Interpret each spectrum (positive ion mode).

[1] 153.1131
153.113 100 C7H13N4+ precursor
112.087 91 C5H10N3+
110.035 41
70.065 27 C4H8N+
111.091 26 C6H11N2+
110.071 25 C5H8N3+
136.087 22 C7H10N3+
95.060 19 C5H7N2+
112.018 17
83.049 17
85.076 17 C4H9N2+
111.079 12
93.070 10
89.002 10
55.054 9 C4H7+
79.054 8
72.081 8 C4H10N+
68.049 8 C4H6N+
69.070 8 C5H9+
71.060 8 C3H7N2+
126.103 7 C6H12N3+
128.045 7
97.065 7
69.045 6 C3H5N2+
117.959 6
107.085 6
109.076 6 C6H9N2+
81.070 5
59.061 5 C2H7N2+
67.054 5 C5H7+
98.007 4
97.076 4 C5H9N2+
125.071 4
135.116 4
83.060 4
55.029 3
Result: Composition C7H13N4+; not identified further. Confidence 0.94. It comes off at 3.6 min.

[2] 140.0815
140.082 100 C6H10N3O+ precursor
98.071 95 C4H8N3+
122.071 59 C6H8N3+
99.055 23 C4H7N2O+
116.972 21
70.065 20 C4H8N+
56.050 18 C3H6N+
94.065 17
74.096 16
112.087 15 C5H10N3+
95.061 13 C5H7N2+
58.029 11 C2H4NO+
81.045 10 C4H5N2+
68.049 10 C4H6N+
112.075 10
98.097 10
82.065 9 C5H8N+
122.060 9
57.045 8 C2H5N2+
57.935 7
97.076 7 C5H9N2+
71.060 7 C3H7N2+
67.054 7 C5H7+
83.060 6 C4H7N2+
123.092 4
98.961 4
112.039 4
58.065 4 C3H8N+
81.070 4
72.081 4
123.055 4
84.081 3
96.044 3
112.051 3
85.076 3
55.054 3
Result: Likely formula C6H9N3O ([M+H]+, ion C6H10N3O+). Confidence 0.85. It comes off at 3.6 min.

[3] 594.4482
184.073 100 C5H15NO4P+
104.107 99 C5H14NO+
86.096 52 C5H12N+
292.299 35 C20H38N+
125.000 30 C2H6O4P+
594.446 21 C31H65NO7P+ precursor
60.081 17 C3H10N+
82.065 11 C5H8N+
71.073 7
98.984 5 H4O4P+
57.070 5 C4H9+
264.268 5 C18H34N+
576.435 5
95.086 4 C7H11+
60.045 4 C2H6NO+
81.070 4
67.054 3
69.070 3
310.308 3
71.085 3
93.070 3
576.567 2
79.054 2
56.050 2
55.054 2
96.081 2
Result: Lipid: LPC 23:0 (C31H64NO7P, [M+H]+). The spectrum gives chain length, not branching or attachment site. It comes off at 3.6 min.

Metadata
Organism or sample type: Mus musculus
MS platform: Q Exactive
Study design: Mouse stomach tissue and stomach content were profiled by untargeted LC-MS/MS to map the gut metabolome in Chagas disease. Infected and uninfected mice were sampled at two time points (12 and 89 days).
Stomach position: right
Material: stomach tissue
Health: Chagas disease (infected)
Method: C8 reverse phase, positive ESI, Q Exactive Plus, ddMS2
Time: 89 days
Dataset: Mice GIMap Stomach Positive
